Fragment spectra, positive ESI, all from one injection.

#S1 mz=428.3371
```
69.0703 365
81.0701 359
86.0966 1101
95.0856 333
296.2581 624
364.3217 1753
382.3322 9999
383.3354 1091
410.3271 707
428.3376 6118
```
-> Likely formula C24H45NO5 ([M+H]+, ion C24H46NO5+). Likely class: Carboxylic acids and derivatives. RT = 3.7 min.
Chance of each structure for C24H45NO5 [M+H]+: 16% CCC(C)C(NC(=O)CCCCCCCCCCCCCCCCC(=O)O)C(=O)O (in silico); 4% CC(C)CC(NC(=O)CCCCCCCCCCCCCCCCC(=O)O)C(=O)O (in silico); 80% other

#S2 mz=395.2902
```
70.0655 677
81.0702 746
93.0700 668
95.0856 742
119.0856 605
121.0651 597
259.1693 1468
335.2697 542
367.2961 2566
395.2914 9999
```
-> Peaks explained: 367.2961 C21H39N2O3+, 81.0702 C6H9+. Best ion formula, uncertain: C22H39N2O4+. RT = 3.7 min

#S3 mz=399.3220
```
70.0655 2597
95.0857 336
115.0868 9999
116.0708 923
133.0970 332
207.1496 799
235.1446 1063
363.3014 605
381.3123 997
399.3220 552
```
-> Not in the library, but it fragments like FA 16:1 amide of ornithine offset by +30.0106 = +CH2O. So [M+H]+ of C22H42N2O4. The formula is firmer than the structure. RT = 3.7 min

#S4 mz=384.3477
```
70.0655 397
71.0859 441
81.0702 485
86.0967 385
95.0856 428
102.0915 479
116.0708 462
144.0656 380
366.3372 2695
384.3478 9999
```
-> Likely formula C23H45NO3 ([M+H]+, ion C23H46NO3+). RT = 3.8 min.
Chance of each structure for C23H45NO3 [M+H]+: 14% Serinolamide A, CCCCCCCCCCCCCC=CCCC(=O)N(C)C(CO)COC; 5% 18-oxo-18-(pentylamino)octadecanoic acid, CCCCCNC(=O)CCCCCCCCCCCCCCCCC(=O)O; 81% other

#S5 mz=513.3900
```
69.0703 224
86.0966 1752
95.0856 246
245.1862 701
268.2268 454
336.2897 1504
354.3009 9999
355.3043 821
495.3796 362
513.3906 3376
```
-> Peaks explained: 354.3009 C21H40NO3+, 336.2897 C21H38NO2+, 86.0966 C5H12N+. Likely formula C28H52N2O6 ([M+H]+, ion C28H53N2O6+). Likely class: Carboxylic acids and derivatives. RT = 3.8 min

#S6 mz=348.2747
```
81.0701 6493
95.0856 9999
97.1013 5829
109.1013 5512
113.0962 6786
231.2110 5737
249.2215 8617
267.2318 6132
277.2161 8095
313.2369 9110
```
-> Best ion formula, uncertain: C18H38NO5+. RT = 3.8 min

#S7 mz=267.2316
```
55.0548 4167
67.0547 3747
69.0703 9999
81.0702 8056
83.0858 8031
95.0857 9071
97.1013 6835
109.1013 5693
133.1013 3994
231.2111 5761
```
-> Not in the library, but it fragments like FA 18:2 offset by -14.0157 = -CH2. Formula C17H30O2, [M+H]+. Most simply one CH2 fewer (demethylated form or lower homolog), position undetermined. The link is tentative. Co-elutes with S6, which gives this ion as a fragment: possibly formed in the source. RT = 3.8 min

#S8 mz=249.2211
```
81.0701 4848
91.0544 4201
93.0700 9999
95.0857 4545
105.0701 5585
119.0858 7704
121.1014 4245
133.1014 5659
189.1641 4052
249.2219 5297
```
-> Composition C17H29O+; not identified further. RT = 3.9 min

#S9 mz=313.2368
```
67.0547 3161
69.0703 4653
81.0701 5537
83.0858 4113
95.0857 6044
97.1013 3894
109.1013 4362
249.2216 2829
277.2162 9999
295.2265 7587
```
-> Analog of Nephromopsic acid (CCCCCCCCCCCCCC1OC(=O)C(C)C1C(=O)O); mass difference -14.0157, -CH2. So [M+H]+ of C18H32O4. Likely change: one CH2 fewer (demethylated form or lower homolog). The scaffold is a hypothesis. Co-elutes with S6, which gives this ion as a fragment: possibly formed in the source. RT = 3.9 min

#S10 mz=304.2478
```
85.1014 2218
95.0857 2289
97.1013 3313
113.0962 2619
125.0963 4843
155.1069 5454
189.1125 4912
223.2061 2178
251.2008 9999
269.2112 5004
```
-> Likely formula C16H30O4 ([M+NH4]+, ion C16H34NO4+). RT = 3.9 min

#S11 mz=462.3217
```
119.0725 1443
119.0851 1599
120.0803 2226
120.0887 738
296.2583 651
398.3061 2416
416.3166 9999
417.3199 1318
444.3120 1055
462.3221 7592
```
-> Composition C27H44NO5+; not identified further. RT = 3.9 min

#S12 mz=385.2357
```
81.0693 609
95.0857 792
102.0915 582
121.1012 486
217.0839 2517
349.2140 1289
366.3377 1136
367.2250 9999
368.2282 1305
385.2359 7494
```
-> Composition C22H34NaO4+; not identified further. This ion alone may not settle the call. RT = 3.9 min

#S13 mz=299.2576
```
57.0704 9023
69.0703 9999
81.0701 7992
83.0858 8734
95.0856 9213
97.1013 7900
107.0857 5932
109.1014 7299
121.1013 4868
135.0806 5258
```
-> Level 3: related to FA 18:2;O, with +H2 (+2.0157 Da). Formula C18H34O3, [M+H]+. The scaffold is a hypothesis. RT = 4.0 min

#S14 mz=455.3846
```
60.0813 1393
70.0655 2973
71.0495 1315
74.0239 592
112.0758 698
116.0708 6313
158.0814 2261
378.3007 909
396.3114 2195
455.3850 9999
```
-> Composition C26H51N2O4+; not identified further. Likely class: Carboxylic acids and derivatives. RT = 4.0 min

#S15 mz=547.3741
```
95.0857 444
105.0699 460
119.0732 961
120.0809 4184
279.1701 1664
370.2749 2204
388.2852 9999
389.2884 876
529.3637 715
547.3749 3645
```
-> Peaks explained: 388.2852 C24H38NO3+, 370.2749 C24H36NO2+, 279.1701 C15H23N2O3+, 120.0809 C8H10N+. Likely formula C31H50N2O6 ([M+H]+, ion C31H51N2O6+). Likely class: Carboxylic acids and derivatives. RT = 4.0 min

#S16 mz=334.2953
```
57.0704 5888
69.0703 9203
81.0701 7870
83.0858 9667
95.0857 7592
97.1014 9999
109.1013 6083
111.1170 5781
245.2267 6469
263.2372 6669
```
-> Tentative: 9,10-Dihydroxystearic acid (C18H36O4, [M+NH4]+), CCCCCCCCC(O)C(O)CCCCCCCC(=O)O, or a close isomer. Chain isomers are possible. Belongs to Lipids and lipid-like molecules > Fatty Acyls. RT = 4.1 min

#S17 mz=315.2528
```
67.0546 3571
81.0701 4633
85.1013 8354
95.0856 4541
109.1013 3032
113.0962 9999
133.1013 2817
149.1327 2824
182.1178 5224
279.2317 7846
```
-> C18H34O4, [M+H]+: FA 18:1;O2 or an isomer (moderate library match). Only the carbons, unsaturation and extra oxygens of the chain are known. Compound class: fatty acid. RT = 4.1 min

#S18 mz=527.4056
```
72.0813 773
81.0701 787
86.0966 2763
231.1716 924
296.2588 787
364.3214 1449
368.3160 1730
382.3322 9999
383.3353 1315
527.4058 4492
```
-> Likely formula C29H54N2O6 ([M+H]+, ion C29H55N2O6+). Likely class: Carboxylic acids and derivatives. RT = 4.1 min.
Chance of each structure for C29H54N2O6 [M+H]+: 13% CCC(C)C(NC(=O)CCCCCCCCCCCCCCCCC(=O)O)C(=O)NC(C(=O)O)C(C)C (in silico); 87% other

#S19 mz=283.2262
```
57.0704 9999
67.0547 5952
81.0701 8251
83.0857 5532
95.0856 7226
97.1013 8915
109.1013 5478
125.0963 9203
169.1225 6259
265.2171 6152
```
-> Peaks explained: 265.2171 C17H29O2+, 125.0963 C8H13O+, 97.1013 C7H13+, 95.0856 C7H11+, 81.0701 C6H9+, 57.0704 C4H9+. Level 3: related to FA 18:2;O, with -CH2 (-14.0157 Da). Formula C17H30O3, [M+H]+. Reads as one CH2 fewer (demethylated form or lower homolog). The link is tentative. RT = 4.1 min

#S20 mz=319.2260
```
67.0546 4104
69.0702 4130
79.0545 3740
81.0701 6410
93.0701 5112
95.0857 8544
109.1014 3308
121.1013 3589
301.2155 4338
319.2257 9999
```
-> Fragments: 301.2155 C20H29O2+, 95.0857 C7H11+, 93.0701 C7H9+, 81.0701 C6H9+. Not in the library, but it fragments like FA 18:4 offset by +42.0106 = +C2H2O. Likely C20H30O3, observed as [M+H]+. The scaffold is a hypothesis. RT = 4.1 min

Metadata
Source given for the study: environmental samples
MS platform: Q Exactive
Preparation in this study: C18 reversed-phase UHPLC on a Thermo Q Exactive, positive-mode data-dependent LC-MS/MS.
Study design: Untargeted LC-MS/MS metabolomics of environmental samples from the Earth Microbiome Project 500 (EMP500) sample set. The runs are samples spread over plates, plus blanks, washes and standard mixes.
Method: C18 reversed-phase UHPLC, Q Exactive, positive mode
Data set: EMP 500 Metabolomics
